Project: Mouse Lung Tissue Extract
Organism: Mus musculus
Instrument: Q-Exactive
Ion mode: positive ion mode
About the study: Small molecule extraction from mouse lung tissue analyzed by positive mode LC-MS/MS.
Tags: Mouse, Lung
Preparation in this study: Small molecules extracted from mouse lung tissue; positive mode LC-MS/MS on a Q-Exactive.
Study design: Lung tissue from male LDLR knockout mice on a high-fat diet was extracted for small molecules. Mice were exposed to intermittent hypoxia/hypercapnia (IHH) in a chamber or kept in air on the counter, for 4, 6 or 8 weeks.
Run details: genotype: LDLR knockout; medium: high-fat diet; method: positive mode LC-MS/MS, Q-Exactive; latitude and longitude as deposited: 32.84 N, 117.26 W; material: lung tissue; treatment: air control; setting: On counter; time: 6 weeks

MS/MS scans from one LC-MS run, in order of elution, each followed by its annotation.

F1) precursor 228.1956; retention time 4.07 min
(55.055,16%) "C4H7+"
(67.055,28%) "C5H7+"
(69.070,21%) "C5H9+"
(81.070,39%) "C6H9+"
(83.086,42%) "C6H11+"
(93.070,12%) "C7H9+"
(95.085,100%) "C7H11+"
(97.101,29%) "C7H13+"
(109.101,63%) "C8H13+"
(111.081,11%) "C7H11O+"
(119.086,16%) "C9H11+"
(123.117,9%) "C9H15+"
(133.101,19%) "C10H13+ (C3H13NO2 lost)"
(147.117,10%) "C11H15+ (C2H11NO2 lost)"
(151.148,10%) "C11H19+ (C2H7NO2 lost)"
(175.148,55%) "C13H19+ (2 H2O + NH3 lost)"
(176.152,10%)
(193.159,24%) "C13H21O+ (H2O + NH3 lost)"
Call: Composition C13H26NO2+; not identified further. Likely class: Fatty Acyls.

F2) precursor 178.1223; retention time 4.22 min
(56.966,6%)
(58.066,23%) "C3H8N+"
(69.071,2%) "C5H9+"
(79.055,3%) "C6H7+ (C5H9NO lost)"
(81.071,7%) "C6H9+ (C5H7NO lost)"
(88.022,10%)
(91.054,24%) "C7H7+ (C4H9NO lost)"
(105.071,6%) "C8H9+ (C3H7NO lost)"
(117.071,2%) "C9H9+ (C2H7NO lost)"
(119.049,54%) "C8H7O+ (C3H9N lost)"
(119.086,10%) "C9H11+ (C2H5NO lost)"
(120.054,7%)
(121.066,2%)
(133.101,11%) "C10H13+ (CH3NO lost)"
(155.977,9%)
(161.098,6%)
(172.953,10%)
(178.123,100%) "C11H16NO+ precursor"
Call: Composition C11H16NO+; not identified further.
Structure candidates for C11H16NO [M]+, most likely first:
- 0.08 (3-formylphenyl)methyl-trimethylazanium, C[N+](C)(C)Cc1cccc(C=O)c1
- 0.05 (2-formylphenyl)methyl-trimethylazanium, C[N+](C)(C)Cc1ccccc1C=O
- 0.87 other

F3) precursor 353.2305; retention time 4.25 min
(67.055,26%) "C5H7+"
(71.086,29%)
(81.070,30%) "C6H9+"
(91.055,25%) "C7H7+"
(93.070,43%) "C7H9+"
(95.086,26%) "C7H11+"
(105.071,21%) "C8H9+"
(107.087,20%) "C8H11+"
(109.101,33%) "C8H13+"
(117.071,20%)
(119.087,24%)
(121.103,20%)
(133.103,26%)
(157.103,22%)
(299.200,30%) "C20H27O2+ (3 H2O lost)"
(317.211,43%) "C20H29O3+ (2 H2O lost)"
(335.226,30%)
(353.229,100%) "C20H33O5+ precursor"
Call: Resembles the [M+H-H2O]+ spectrum of alprostadil (CCCCCC(O)C=CC1C(O)CC(=O)C1CCCCCCC(=O)O, m/z 337.2373); the precursor differs by +O. 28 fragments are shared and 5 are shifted. That gives C20H33O5+. Treat the relationship as a lead only.

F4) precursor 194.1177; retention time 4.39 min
(58.066,20%) "C3H8N+"
(67.055,3%) "C5H7+"
(79.055,6%) "C6H7+"
(81.071,10%) "C6H9+"
(93.070,3%) "C7H9+"
(95.050,3%) "C6H7O+ (C5H9NO lost)"
(95.086,3%) "C7H11+ (C4H5NO2 lost)"
(107.050,5%) "C7H7O+ (C4H9NO lost)"
(107.086,5%) "C8H11+ (C3H5NO2 lost)"
(109.959,9%)
(113.965,6%)
(131.975,3%)
(133.103,5%)
(135.044,68%) "C8H7O2+ (C3H9N lost)"
(135.118,5%)
(136.049,7%)
(149.963,3%)
(194.118,100%) "C11H16NO2+ precursor"
Call: Composition C11H16NO2+; not identified further.
Structure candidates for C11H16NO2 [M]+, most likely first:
- 0.30 (4-carboxyphenyl)methyl-trimethylazanium, C[N+](C)(C)Cc1ccc(C(=O)O)cc1
- 0.70 other

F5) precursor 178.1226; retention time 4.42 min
(58.066,22%) "C3H8N+"
(88.022,10%)
(91.054,22%) "C7H7+ (C4H9NO lost)"
(93.071,6%) "C7H9+ (C4H7NO lost)"
(105.071,7%) "C8H9+ (C3H7NO lost)"
(109.065,3%) "C7H9O+ (C4H7N lost)"
(119.049,56%) "C8H7O+ (C3H9N lost)"
(119.087,7%)
(120.054,6%)
(121.065,13%) "C8H9O+ (C3H7N lost)"
(121.103,5%)
(133.103,7%)
(149.025,5%)
(150.029,5%)
(155.975,10%)
(161.098,5%)
(172.953,8%)
(178.123,100%) "C11H16NO+ precursor"
Call: Ion C11H16NO+, likely [M+H]+ of C11H15NO; structure open.

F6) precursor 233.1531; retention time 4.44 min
(88.022,12%)
(93.071,12%) "C7H9+"
(95.049,100%) "C6H7O+"
(95.085,17%) "C7H11+"
(105.071,14%) "C8H9+"
(107.087,17%) "C8H11+"
(109.065,23%) "C7H9O+"
(109.101,18%) "C8H13+"
(119.087,12%)
(121.065,20%) "C8H9O+"
(121.103,16%)
(131.087,12%)
(137.096,35%) "C9H13O+ (C6H8O lost)"
(145.103,12%)
(147.119,14%)
(149.098,13%)
(173.134,12%)
(233.153,47%) "C15H21O2+ precursor"
Call: Composition C15H21O2+; not identified further.

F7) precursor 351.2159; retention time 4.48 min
(67.055,39%) "C5H7+"
(69.070,42%) "C5H9+"
(71.049,75%) "C4H7O+"
(71.086,50%) "C5H11+"
(79.054,36%) "C6H7+"
(81.070,53%) "C6H9+"
(91.055,34%) "C7H7+"
(93.070,56%) "C7H9+"
(95.050,32%) "C6H7O+"
(95.085,52%) "C7H11+"
(99.080,45%) "C6H11O+"
(105.071,43%) "C8H9+"
(109.101,53%) "C8H13+"
(113.060,81%) "C6H9O2+"
(117.070,35%) "C9H9+"
(119.086,43%) "C9H11+"
(151.112,45%) "C10H15O+"
(351.216,100%) "C20H31O5+ precursor"
Call: Composition C20H31O5+; not identified further.

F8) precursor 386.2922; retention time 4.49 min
(60.081,16%) "C3H10N+"
(67.055,13%) "C5H7+"
(69.071,7%) "C5H9+"
(81.070,18%) "C6H9+"
(83.086,16%) "C6H11+"
(85.029,42%) "C4H5O2+"
(93.070,5%) "C7H9+"
(95.086,51%) "C7H11+"
(97.102,9%) "C7H13+"
(107.086,4%) "C8H11+"
(109.101,43%) "C8H13+"
(110.106,4%)
(121.102,3%) "C9H13+"
(123.119,10%)
(144.104,9%)
(165.166,14%)
(183.174,18%) "C12H23O+"
(386.290,100%) "C21H40NO5+ precursor"
Call: CAR 14:1;O, C21H39NO5, [M+H]+; acylcarnitine by its class-specific fragments.

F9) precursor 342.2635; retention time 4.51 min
(55.055,1%)
(60.081,11%) "C3H10N+"
(69.070,1%)
(81.070,2%)
(83.086,1%)
(85.028,100%) "C4H5O2+"
(86.032,5%)
(93.070,2%)
(97.101,3%)
(105.070,2%)
(107.086,1%)
(144.102,2%)
(181.159,1%)
(283.189,6%) "C16H27O4+ (C3H9N lost)"
(325.216,1%)
(342.264,35%) "C19H36NO4+ precursor"
Call: CAR 12:1, C19H35NO4, [M+H]+; acylcarnitine by its class-specific fragments.

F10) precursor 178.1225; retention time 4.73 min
(56.966,6%)
(58.066,24%) "C3H8N+"
(67.055,5%) "C5H7+"
(81.071,9%) "C6H9+ (C5H7NO lost)"
(88.022,10%)
(91.054,23%) "C7H7+ (C4H9NO lost)"
(93.071,6%) "C7H9+ (C4H7NO lost)"
(95.086,8%) "C7H11+ (C4H5NO lost)"
(105.070,11%) "C8H9+ (C3H7NO lost)"
(119.049,64%) "C8H7O+ (C3H9N lost)"
(119.086,16%) "C9H11+ (C2H5NO lost)"
(120.054,7%)
(121.103,6%)
(133.103,10%)
(140.953,5%)
(155.975,18%)
(172.955,8%)
(178.123,100%) "C11H16NO+ precursor"
Call: Composition C11H16NO+; not identified further.

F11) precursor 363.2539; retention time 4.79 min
(57.071,21%) "C4H9+"
(67.055,16%) "C5H7+"
(69.071,20%) "C5H9+"
(79.055,17%) "C6H7+"
(81.070,33%) "C6H9+"
(91.055,16%) "C7H7+"
(93.071,22%) "C7H9+"
(95.086,30%) "C7H11+"
(105.071,21%) "C8H9+"
(107.087,18%) "C8H11+"
(109.101,100%) "C8H13+"
(117.071,23%)
(119.087,18%)
(121.066,17%)
(127.113,19%)
(131.087,23%)
(327.236,19%)
(345.248,16%)
Call: Composition C22H35O4+; not identified further.
Structure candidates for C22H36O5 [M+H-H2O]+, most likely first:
- 0.22 16,16-dimethyl Prostaglandin E2, CCCCC(C)(C)C(O)C=CC1C(O)CC(=O)C1CC=CCCCC(=O)O
- 0.03 Limaprost, CCCCC(C)CC(O)C=CC1C(O)CC(=O)C1CCCCC=CC(=O)O
- 0.75 other

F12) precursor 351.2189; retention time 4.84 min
(67.055,34%) "C5H7+"
(71.086,42%) "C5H11+"
(79.054,28%) "C6H7+"
(81.070,37%) "C6H9+"
(91.055,41%) "C7H7+"
(93.070,42%) "C7H9+"
(95.086,34%) "C7H11+"
(99.082,33%) "C6H11O+"
(105.070,45%) "C8H9+"
(107.049,83%) "C7H7O+"
(107.086,34%) "C8H11+"
(117.070,32%) "C9H9+"
(119.086,51%) "C9H11+"
(133.101,41%) "C10H13+"
(143.086,32%) "C11H11+"
(147.081,41%) "C10H11O+"
(161.096,100%) "C11H13O+"
(189.094,46%)
Call: Composition C20H31O5+; not identified further.

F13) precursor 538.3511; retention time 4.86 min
(60.081,4%)
(69.070,1%)
(86.096,16%) "C5H12N+"
(95.085,1%)
(104.107,76%) "C5H14NO+"
(105.110,5%)
(125.000,6%) "C2H6O4P+"
(184.074,100%) "C5H15NO4P+"
(185.077,8%)
(355.282,1%)
(520.340,4%)
(521.340,2%)
(538.351,14%) "C26H53NO8P+ precursor"
Call: [M+H]+ of LPC 18:1;O, C26H52NO8P.

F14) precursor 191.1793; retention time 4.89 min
(55.055,9%) "C4H7+"
(69.070,13%) "C5H9+"
(79.055,7%) "C6H7+"
(83.086,19%) "C6H11+"
(91.054,10%) "C7H7+"
(93.070,22%) "C7H9+ (C7H14 lost)"
(105.070,11%) "C8H9+ (C6H14 lost)"
(105.963,11%)
(107.085,35%) "C8H11+ (C6H12 lost)"
(107.960,8%)
(109.101,7%) "C8H13+ (C6H10 lost)"
(119.086,24%) "C9H11+ (C5H12 lost)"
(121.101,32%) "C9H13+ (C5H10 lost)"
(133.101,10%) "C10H13+ (C4H10 lost)"
(135.117,100%) "C10H15+ (C4H8 lost)"
(136.122,12%)
(149.133,10%) "C11H17+ (C3H6 lost)"
(191.180,18%) "C14H23+ precursor"
Call: Composition C14H23+; not identified further. May be an in-source fragment.

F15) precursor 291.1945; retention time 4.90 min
(67.055,25%) "C5H7+"
(81.071,40%) "C6H9+"
(91.055,21%) "C7H7+"
(93.071,28%) "C7H9+"
(95.086,42%) "C7H11+"
(107.087,30%) "C8H11+"
(109.101,100%) "C8H13+"
(117.071,19%) "C9H9+"
(119.087,22%)
(121.103,25%)
(131.087,25%)
(133.101,35%) "C10H13+"
(135.082,22%)
(157.103,21%)
(159.119,19%)
(245.190,56%) "C17H25O+ (CH2O2 lost)"
(275.200,36%)
(291.194,71%) "C18H27O3+ precursor"
Call: Composition C18H27O3+; not identified further.

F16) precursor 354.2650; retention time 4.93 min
(67.054,27%) "C5H7+"
(71.086,40%) "C5H11+"
(81.070,35%) "C6H9+"
(91.055,26%) "C7H7+"
(93.070,36%) "C7H9+"
(95.086,31%) "C7H11+"
(99.080,30%) "C6H11O+"
(105.070,27%) "C8H9+"
(117.071,27%)
(119.086,27%) "C9H11+"
(121.101,22%) "C9H13+"
(131.087,28%)
(154.123,25%) "C9H16NO+"
(277.220,22%)
(294.242,100%) "C18H32NO2+ (C2H4O2 lost)"
(295.247,21%)
(301.215,21%) "C20H29O2+ (2 H2O + NH3 lost)"
(354.265,37%) "C20H36NO4+ precursor"
Call: Composition C20H36NO4+; not identified further.

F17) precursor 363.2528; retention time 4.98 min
(67.054,73%) "C5H7+"
(69.070,78%) "C5H9+"
(79.054,47%) "C6H7+"
(81.070,100%) "C6H9+"
(91.054,77%) "C7H7+"
(93.070,82%) "C7H9+"
(95.049,50%) "C6H7O+"
(95.086,85%) "C7H11+"
(105.070,72%) "C8H9+"
(107.085,52%) "C8H11+"
(109.101,62%) "C8H13+"
(117.070,67%) "C9H9+"
(119.086,74%) "C9H11+"
(131.086,77%) "C10H11+"
(133.101,67%) "C10H13+"
(145.101,49%) "C11H13+"
(151.112,59%) "C10H15O+"
(345.242,49%) "C22H33O3+ (H2O lost)"
Call: Composition C22H35O4+; not identified further.

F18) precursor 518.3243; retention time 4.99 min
(60.081,5%) "C3H10N+"
(86.096,21%) "C5H12N+"
(87.100,1%)
(93.070,1%)
(104.107,92%) "C5H14NO+"
(105.110,7%)
(125.000,7%) "C2H6O4P+"
(146.982,2%)
(184.073,100%) "C5H15NO4P+"
(185.077,6%)
(458.237,3%)
(459.238,1%)
(500.314,4%) "C26H47NO6P+ (H2O lost)"
(501.315,2%)
(518.324,11%) "C26H49NO7P+ precursor"
Call: LPC 18:3, C26H48NO7P, [M+H]+; lysophosphatidylcholine by its class-specific fragments.

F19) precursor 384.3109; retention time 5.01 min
(60.081,12%) "C3H10N+"
(69.070,2%)
(71.086,1%)
(81.070,2%)
(83.086,2%)
(85.028,100%) "C4H5O2+"
(86.032,5%)
(95.085,2%)
(107.085,2%)
(109.101,2%)
(121.101,1%)
(135.117,2%)
(144.102,3%)
(184.073,4%)
(264.268,2%)
(325.236,4%) "C19H33O4+ (C3H9N lost)"
(326.241,1%)
(384.311,47%) "C22H42NO4+ precursor"
Call: Fragments are those of a acylcarnitine. Mass fits CAR 15:1, C22H41NO4, as [M+H]+.

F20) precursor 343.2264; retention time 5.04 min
(67.055,60%) "C5H7+"
(69.070,72%) "C5H9+"
(79.054,56%) "C6H7+"
(81.070,73%) "C6H9+"
(91.054,75%) "C7H7+"
(93.070,73%) "C7H9+"
(95.085,56%) "C7H11+"
(105.070,59%) "C8H9+"
(115.075,100%) "C6H11O2+"
(117.070,71%) "C9H9+"
(119.086,70%) "C9H11+"
(129.070,64%) "C10H9+"
(131.086,81%) "C10H11+"
(133.101,56%) "C10H13+"
(143.086,74%) "C11H11+"
(145.101,62%) "C11H13+"
(169.101,58%) "C13H13+"
(184.073,57%)
Call: Formula only (level 4): ion C22H31O3+; adduct uncertain.

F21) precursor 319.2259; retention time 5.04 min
(67.055,50%) "C5H7+"
(71.086,100%) "C5H11+"
(81.070,61%) "C6H9+"
(91.054,59%) "C7H7+"
(93.070,55%) "C7H9+"
(95.085,46%) "C7H11+"
(99.080,78%) "C6H11O+"
(105.070,52%) "C8H9+"
(117.070,76%) "C9H9+"
(119.086,50%) "C9H11+"
(129.070,45%) "C10H9+"
(131.086,77%) "C10H11+"
(141.127,53%) "C9H17O+"
(143.086,54%) "C11H11+"
(145.101,68%) "C11H13+"
(169.101,60%) "C13H13+"
(187.112,52%) "C13H15O+"
(301.215,84%) "C20H29O2+ (H2O lost)"
Call: Composition C20H31O3+; not identified further.

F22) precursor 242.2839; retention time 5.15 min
(57.070,47%) "C4H9+"
(58.074,2%)
(69.070,1%)
(71.086,37%) "C5H11+"
(72.089,2%)
(83.085,1%)
(85.101,24%) "C6H13+"
(86.104,2%)
(99.117,1%)
(200.202,1%)
(242.284,100%) "C16H36N+ precursor"
Call: Composition C16H36N+; not identified further. Likely class: Organonitrogen compounds.

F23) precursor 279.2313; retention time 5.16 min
(57.070,16%) "C4H9+"
(67.055,62%) "C5H7+"
(69.070,23%) "C5H9+"
(71.086,23%) "C5H11+"
(81.070,100%) "C6H9+"
(83.086,19%) "C6H11+"
(93.070,17%) "C7H9+"
(95.085,92%) "C7H11+"
(97.101,13%) "C7H13+"
(99.080,14%) "C6H11O+"
(107.085,16%) "C8H11+"
(109.101,44%) "C8H13+"
(121.101,15%) "C9H13+"
(123.117,24%) "C9H15+"
(135.117,15%) "C10H15+"
(137.133,16%) "C10H17+"
(163.112,15%) "C11H15O+"
(279.235,21%)
Call: Composition C18H31O2+; not identified further. Likely class: Fatty Acyls.

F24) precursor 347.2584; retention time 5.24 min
(67.055,60%) "C5H7+"
(69.070,50%) "C5H9+"
(71.086,68%) "C5H11+"
(79.054,43%) "C6H7+"
(81.070,67%) "C6H9+"
(91.054,55%) "C7H7+"
(93.070,66%) "C7H9+"
(95.085,54%) "C7H11+"
(99.080,52%) "C6H11O+"
(105.070,60%) "C8H9+"
(117.070,64%) "C9H9+"
(119.086,62%) "C9H11+"
(129.070,42%) "C10H9+"
(131.086,87%) "C10H11+"
(133.101,45%) "C10H13+"
(145.101,50%) "C11H13+"
(189.164,42%) "C14H21+"
(329.247,100%) "C22H33O2+ (H2O lost)"
Call: Composition C22H35O3+; not identified further.

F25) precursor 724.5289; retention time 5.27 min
(67.055,40%) "C5H7+"
(69.070,21%) "C5H9+"
(79.054,34%) "C6H7+"
(81.070,44%) "C6H9+"
(91.054,33%) "C7H7+"
(93.070,37%) "C7H9+"
(95.085,44%) "C7H11+"
(105.070,27%) "C8H9+"
(107.086,24%) "C8H11+"
(119.086,35%) "C9H11+"
(121.101,26%) "C9H13+"
(129.055,20%) "C6H9O3+"
(133.101,19%) "C10H13+"
(203.179,21%) "C15H23+"
(266.284,29%) "C18H36N+"
(361.274,100%) "C23H37O3+"
(362.277,30%)
(364.261,55%)
Call: Composition C41H75NO7P+; not identified further. Likely class: Glycerophospholipids.

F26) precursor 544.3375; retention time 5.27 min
(60.081,2%)
(86.096,17%) "C5H12N+"
(104.107,100%) "C5H14NO+"
(105.110,4%)
(125.000,2%)
(146.982,13%) "C2H5NaO4P+"
(184.073,35%)
(339.289,4%)
(485.264,23%) "C23H43NaO7P+ (C3H9N lost)"
(486.267,7%)
(528.345,1%)
(544.338,8%) "C26H52NNaO7P+ precursor"
Call: Level 3: C26H52NO7P | [M+Na]+ | LPC 18:1 or isomer. (lysophosphatidylcholine)

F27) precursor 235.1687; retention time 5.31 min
(57.070,23%) "C4H9+"
(67.055,7%) "C5H7+"
(69.071,5%) "C5H9+"
(79.055,5%) "C6H7+"
(81.071,11%) "C6H9+"
(85.065,7%) "C5H9O+"
(93.070,13%) "C7H9+"
(95.085,11%) "C7H11+"
(107.086,17%) "C8H11+"
(109.101,10%) "C8H13+"
(119.087,5%) "C9H11+"
(121.101,10%) "C9H13+"
(133.101,8%) "C10H13+"
(135.117,7%) "C10H15+"
(177.166,5%)
(179.107,21%) "C11H15O2+ (C4H8 lost)"
(189.164,6%) "C14H21+ (CH2O2 lost)"
(235.169,100%) "C15H23O2+ precursor"
Call: Composition C15H23O2+; not identified further.

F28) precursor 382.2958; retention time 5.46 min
(67.055,68%) "C5H7+"
(69.070,68%) "C5H9+"
(71.086,100%) "C5H11+"
(81.070,85%) "C6H9+"
(91.054,79%) "C7H7+"
(93.070,74%) "C7H9+"
(95.086,56%) "C7H11+"
(99.080,59%) "C6H11O+"
(105.070,63%) "C8H9+"
(117.070,95%) "C9H9+"
(119.086,60%) "C9H11+"
(131.086,95%) "C10H11+"
(133.101,56%) "C10H13+"
(145.101,59%) "C11H13+"
(157.101,53%) "C12H13+"
(161.096,58%) "C11H13O+"
(169.101,62%) "C13H13+"
(184.073,68%) "C9H12O4+•"
Call: Level 4: C22H40NO4+.

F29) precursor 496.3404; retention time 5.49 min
(57.070,1%)
(60.081,4%)
(86.096,15%) "C5H12N+"
(87.044,2%)
(89.060,1%)
(95.085,1%)
(104.107,72%) "C5H14NO+"
(105.110,4%)
(125.000,5%) "C2H6O4P+"
(184.073,100%) "C5H15NO4P+"
(185.077,6%)
(313.272,2%)
(478.329,4%) "C24H49NO6P+ (H2O lost)"
(479.332,2%)
(496.340,12%) "C24H51NO7P+ precursor"
Call: LPC 16:0, C24H50NO7P, [M+H]+; lysophosphatidylcholine by its class-specific fragments.
